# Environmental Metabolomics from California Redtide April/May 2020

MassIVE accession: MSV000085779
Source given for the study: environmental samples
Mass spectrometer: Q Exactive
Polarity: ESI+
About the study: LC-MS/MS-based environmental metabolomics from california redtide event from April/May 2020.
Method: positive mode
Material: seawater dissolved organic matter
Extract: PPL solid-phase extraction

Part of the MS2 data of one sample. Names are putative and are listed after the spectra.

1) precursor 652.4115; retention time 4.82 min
**Vs, 50-100%** 89.0602 [C4H9O2+], 133.0860
**M, 5-20%** 87.0446 [C4H7O2+], 177.1122 [C8H17O4+]
**W, 0-5%** 131.0704 [C6H11O3+]
2) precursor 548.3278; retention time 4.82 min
**Vs, 50-100%** 89.0603 [C4H9O2+], 133.0861
**M, 5-20%** 87.0446 [C4H7O2+], 117.0549 [C5H9O3+], 177.1122 [C8H17O4+], 205.1072 [C9H17O5+]
**W, 0-5%** 131.0704, 161.0813, 503.3065 [C22H47O12+ (CH3NO lost)], 531.3015
3) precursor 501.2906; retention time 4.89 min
**Vs, 50-100%** 87.0446 [C4H7O2+]
**M, 5-20%** 89.0602 [C4H9O2+], 133.0860
4) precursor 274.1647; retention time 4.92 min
**Vs, 50-100%** 111.0806 [C7H11O+], 113.0599 [C6H9O2+], 193.1221 [C12H17O2+ (CH7NO3 lost)], 221.1169 [C13H17O3+ (2 H2O + NH3 lost)], 239.1274 [C13H19O4+ (H2O + NH3 lost)]
**S, 20-50%** 101.0600 [C5H9O2+], 111.0443 [C6H7O2+], 151.1116 [C10H15O+], 175.1115 [C12H15O+ (CH9NO4 lost)], 211.1326 [C12H19O3+ (CH5NO2 lost)], 257.1379
**M, 5-20%** 109.0650 [C7H9O+], 147.1166 [C11H15+], 203.1065 [C13H15O2+ (H9NO3 lost)]
5) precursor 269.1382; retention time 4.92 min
**Vs, 50-100%** 123.0806, 165.0909 [C10H13O2+]
**M, 5-20%** 109.0651 [C7H9O+], 111.0443 [C6H7O2+], 121.1013, 125.0598 [C7H9O2+], 163.1117 [C11H15O+], 169.0859 [C9H13O3+], 187.1116 [C13H15O+ (CH6O4 lost)], 191.1065 [C12H15O2+ (C2H6O3 lost)], 205.1222 [C13H17O2+ (CH2O2 + H2O lost)], 233.1171 [C14H17O3+ (2 H2O lost)], 251.1273, 269.1366 [C14H21O5+ precursor]
6) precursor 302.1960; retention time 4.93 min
**Vs, 50-100%** 101.0601 [C5H9O2+], 123.0806, 267.1237, 267.1598 [C15H23O4+ (H2O + NH3 lost)]
**S, 20-50%** 97.0652 [C6H9O+], 109.0651 [C7H9O+], 127.0755 [C7H11O2+], 169.0860 [C9H13O3+], 221.1174 [C13H17O3+ (C2H11NO2 lost)], 227.1274 [C12H19O4+ (C3H9NO lost)], 229.1823, 249.1129, 249.1495 [C15H21O3+ (2 H2O + NH3 lost)], 285.1340
7) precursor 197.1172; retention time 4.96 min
**Vs, 50-100%** 111.0807 [C7H11O+ (C4H6O2 lost)], 137.0960, 179.1065 [C11H15O2+ (H2O lost)], 197.1170 [C11H17O3+ precursor]
**S, 20-50%** 85.0289 [C4H5O2+], 93.0703 [C7H9+], 95.0860 [C7H11+], 107.0858 [C8H11+ (C3H6O3 lost)], 109.1014 [C8H13+ (C3H4O3 lost)], 119.0857 [C9H11+ (C2H6O3 lost)], 133.1012, 135.1168, 139.0752 [C8H11O2+ (C3H6O lost)], 161.0959 [C11H13O+ (2 H2O lost)]
8) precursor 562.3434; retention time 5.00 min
**Vs, 50-100%** 87.0446 [C4H7O2+]
**S, 20-50%** 89.0601 [C4H9O2+]
**M, 5-20%** 117.0548 [C5H9O3+], 133.0859
**W, 0-5%** 103.0393, 131.0703 [C6H11O3+], 177.1120
9) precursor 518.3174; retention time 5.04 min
**Vs, 50-100%** 87.0446 [C4H7O2+]
**M, 5-20%** 89.0602 [C4H9O2+], 133.0860
**W, 0-5%** 131.0704, 177.1121
10) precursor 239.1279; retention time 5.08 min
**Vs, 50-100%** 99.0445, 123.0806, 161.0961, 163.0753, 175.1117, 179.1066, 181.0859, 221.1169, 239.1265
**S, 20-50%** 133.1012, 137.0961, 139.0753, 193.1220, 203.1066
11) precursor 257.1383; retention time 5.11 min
**Vs, 50-100%** 113.0600 [C6H9O2+], 123.0806, 179.1066 [C11H15O2+ (C2H6O3 lost)], 181.0859 [C10H13O3+ (C3H8O2 lost)], 193.1223 [C12H17O2+ (CH2O2 + H2O lost)], 221.1171 [C13H17O3+ (2 H2O lost)]
**S, 20-50%** 107.0858 [C8H11+], 111.0443 [C6H7O2+], 111.0807 [C7H11O+], 133.1012, 151.1118 [C10H15O+], 175.1118 [C12H15O+ (CH6O4 lost)], 239.1278 [C13H19O4+ (H2O lost)], 257.1361 [C13H21O5+ precursor]
12) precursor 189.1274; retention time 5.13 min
**Vs, 50-100%** 189.1272 [C13H17O+ precursor]
**M, 5-20%** 119.0857 [C9H11+ (C4H6O lost)], 147.0804 [C10H11O+ (C3H6 lost)], 161.0960 [C11H13O+ (C2H4 lost)], 171.1167 [C13H15+ (H2O lost)], 174.1039 [C12H14O+•]
**W, 0-5%** 105.0702 [C8H9+ (C5H8O lost)], 107.0857 [C8H11+ (C5H6O lost)], 133.1013, 143.0855 [C11H11+ (C2H6O lost)], 147.1168 [C11H15+ (C2H2O lost)], 156.0933 [C12H12+•], 160.0883 [C11H12O+•], 161.1324 [C12H17+ (CO lost)]
13) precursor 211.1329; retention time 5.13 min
**Vs, 50-100%** 107.0858 [C8H11+], 109.0651 [C7H9O+], 135.0804, 147.1168 [C11H15+ (CH2O2 + H2O lost)], 151.1117 [C10H15O+ (C2H4O2 lost)], 175.1117 [C12H15O+ (2 H2O lost)], 193.1222 [C12H17O2+ (H2O lost)]
**S, 20-50%** 85.0653 [C5H9O+], 95.0860 [C7H11+], 109.1014 [C8H13+], 119.0857 [C9H11+ (C3H8O3 lost)], 123.0806, 123.1169 [C9H15+ (C3H4O3 lost)], 137.0961
14) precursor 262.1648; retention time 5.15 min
**Vs, 50-100%** 99.0808 [C6H11O+], 113.0599 [C6H9O2+], 127.0754 [C7H11O2+], 181.1222 [C11H17O2+ (CH7NO3 lost)]
**S, 20-50%** 163.1116 [C11H15O+ (CH9NO4 lost)]
**M, 5-20%** 111.0807 [C7H11O+], 121.1013, 135.1168, 139.1117 [C9H15O+], 167.1066 [C10H15O2+ (C2H9NO3 lost)], 185.1172 [C10H17O3+ (C2H7NO2 lost)], 199.1327 [C11H19O3+ (CH5NO2 lost)], 209.1172 [C12H17O3+ (2 H2O + NH3 lost)], 227.1277 [C12H19O4+ (H2O + NH3 lost)]
15) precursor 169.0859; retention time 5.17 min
**Vs, 50-100%** 109.0650 [C7H9O+ (C2H4O2 lost)], 123.0805
**S, 20-50%** 81.0704 [C6H9+ (C3H4O3 lost)], 169.0858 [C9H13O3+ precursor]
**M, 5-20%** 79.0548 [C6H7+ (C3H6O3 lost)], 95.0495 [C6H7O+ (C3H6O2 lost)], 95.0859 [C7H11+ (C2H2O3 lost)], 109.1014, 111.0442 [C6H7O2+ (C3H6O lost)], 113.0599 [C6H9O2+ (C3H4O lost)], 123.1167, 127.0754 [C7H11O2+ (C2H2O lost)], 137.0596 [C8H9O2+ (CH4O lost)], 151.1116
16) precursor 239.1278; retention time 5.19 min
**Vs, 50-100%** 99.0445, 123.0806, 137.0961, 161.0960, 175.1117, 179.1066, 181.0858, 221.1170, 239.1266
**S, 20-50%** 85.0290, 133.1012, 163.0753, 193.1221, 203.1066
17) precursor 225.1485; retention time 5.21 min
**Vs, 50-100%** 123.0805, 149.0960, 189.1272 [C13H17O+ (2 H2O lost)], 207.1378 [C13H19O2+ (H2O lost)]
**S, 20-50%** 99.0444 [C5H7O2+], 107.0858 [C8H11+], 109.0651 [C7H9O+], 141.0909 [C8H13O2+ (C5H8O lost)], 151.0752 [C9H11O2+ (C4H10O lost)], 165.0909 [C10H13O2+ (C3H8O lost)]
**M, 5-20%** 85.0289 [C4H5O2+], 95.0859 [C7H11+], 121.1013, 123.1169 [C9H15+]
18) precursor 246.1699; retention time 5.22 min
**Vs, 50-100%** 109.0650 [C7H9O+], 135.0803, 193.1221 [C12H17O2+ (2 H2O + NH3 lost)]
**S, 20-50%** 107.0858 [C8H11+], 123.1168 [C9H15+], 165.1273 [C11H17O+ (CH7NO3 lost)], 169.0857 [C9H13O3+ (C3H11NO lost)], 175.1115 [C12H15O+ (H9NO3 lost)], 183.1378 [C11H19O2+ (CH5NO2 lost)], 211.1326 [C12H19O3+ (H2O + NH3 lost)], 229.1432 [C12H21O4+ (NH3 lost)]
**M, 5-20%** 85.0653 [C5H9O+], 123.0805, 147.1166 [C11H15+ (CH9NO4 lost)]
19) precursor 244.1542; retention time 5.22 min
**Vs, 50-100%** 169.0858 [C9H13O3+ (C3H9NO lost)], 209.1171 [C12H17O3+ (H2O + NH3 lost)]
**S, 20-50%** 99.0444 [C5H7O2+], 111.0807 [C7H11O+], 113.0599 [C6H9O2+], 123.0805, 227.1275 [C12H19O4+ (NH3 lost)]
**M, 5-20%** 121.1013, 149.0960, 163.1116 [C11H15O+ (CH7NO3 lost)], 167.1066 [C10H15O2+ (C2H7NO2 lost)], 181.1222 [C11H17O2+ (CH5NO2 lost)], 191.1065 [C12H15O2+ (2 H2O + NH3 lost)], 217.0800
20) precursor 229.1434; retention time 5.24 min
**Vs, 50-100%** 109.0651 [C7H9O+], 135.0805
**S, 20-50%** 81.0705 [C6H9+], 85.0653 [C5H9O+], 107.0859 [C8H11+], 123.0806, 123.1170 [C9H15+], 165.1274 [C11H17O+ (CH2O2 + H2O lost)], 169.0860 [C9H13O3+ (C3H8O lost)], 175.1117 [C12H15O+ (3 H2O lost)], 193.1223 [C12H17O2+ (2 H2O lost)]
**M, 5-20%** 125.0962 [C8H13O+], 147.1168 [C11H15+ (CH6O4 lost)], 183.1380 [C11H19O2+ (CH2O2 lost)]

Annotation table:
1 (652.4115): Level 3: C28H58O15 | [M+NH4]+ | HO-PEG14-OH or isomer | OCCOCCOCCOCCOCCOCCOCCOCCOCCOCCOCCOCCOCCOCCO
2 (548.3278): Ion C23H50NO13+, likely [M+NH4]+ of C23H46O13; structure open. Class: Carboxylic acids and derivatives.
Possible structures for C23H46O13 [M+NH4]+ (probability): O=C(O)CCOCCOCCOCCOCCOCCOCCOCCOCCOCCOCCO, p=20%; COC(=O)COCCOCCOCCOCCOCCOCCOCCOCCOCCOCCO, p=12%; O=COCCOCCOCCOCCOCCOCCOCCOCCOCCOCCOCCO (in silico), p=11%; other, p=57%
3 (501.2906): The ion is C22H45O12+.
4 (274.1647): Ion C13H24NO5+, likely [M+NH4]+ of C13H20O5; structure open.
Possible structures for C13H20O5 [M+NH4]+ (probability): CC1CC(C)(C2OC(=O)C(C)C(O)C2C)OC1=O, p=37%; CC(=O)C1(C)CC2(O)CC(C)(C(C)=O)OC2(C)O1, p=8%; other, p=55%
5 (269.1382): The ion is C14H21O5+.
6 (302.1960): Ion C15H28NO5+, likely [M+NH4]+ of C15H24O5; structure open.
7 (197.1172): The ion is C11H17O3+.
8 (562.3434): Ion C24H52NO13+, likely [M+NH4]+ of C24H48O13; structure open. Class: Organooxygen compounds.
Possible structures for C24H48O13 [M+NH4]+ (probability): CC(=O)OCCOCCOCCOCCOCCOCCOCCOCCOCCOCCOCCO (in silico), p=22%; other, p=78%
9 (518.3174): Ion C22H48NO12+, likely [M+NH4]+ of C22H44O12; structure open.
Possible structures for C22H44O12 [M+NH4]+ (probability): CC(=O)OCCOCCOCCOCCOCCOCCOCCOCCOCCOCCO (in silico), p=21%; COC(=O)CCOCCOCCOCCOCCOCCOCCOCCOCCOCCO, p=3%; other, p=76%
10 (239.1279): No annotation.
11 (257.1383): The ion is C13H21O5+.
12 (189.1274): The ion is C13H17O+.
13 (211.1329): The ion is C12H19O3+.
14 (262.1648): Ion C12H24NO5+, likely [M+NH4]+ of C12H20O5; structure open.
15 (169.0859): The ion is C9H13O3+.
16 (239.1278): No confident match or formula.
17 (225.1485): Ion C13H21O3+, likely [M+H]+ of C13H20O3; structure open.
18 (246.1699): Ion C12H24NO4+, likely [M+NH4]+ of C12H20O4; structure open.
Possible structures for C12H20O4 [M+NH4]+ (probability): 4-hydroxy-3,5-dimethyl-6-[(2S)-4-oxopentan-2-yl]oxan-2-one, CC(=O)CC(C)C1OC(=O)C(C)C(O)C1C, p=16%; other, p=84%
19 (244.1542): Ion C12H22NO4+, likely [M+NH4]+ of C12H18O4; structure open.
20 (229.1434): The ion is C12H21O4+. May be an in-source fragment of 18.
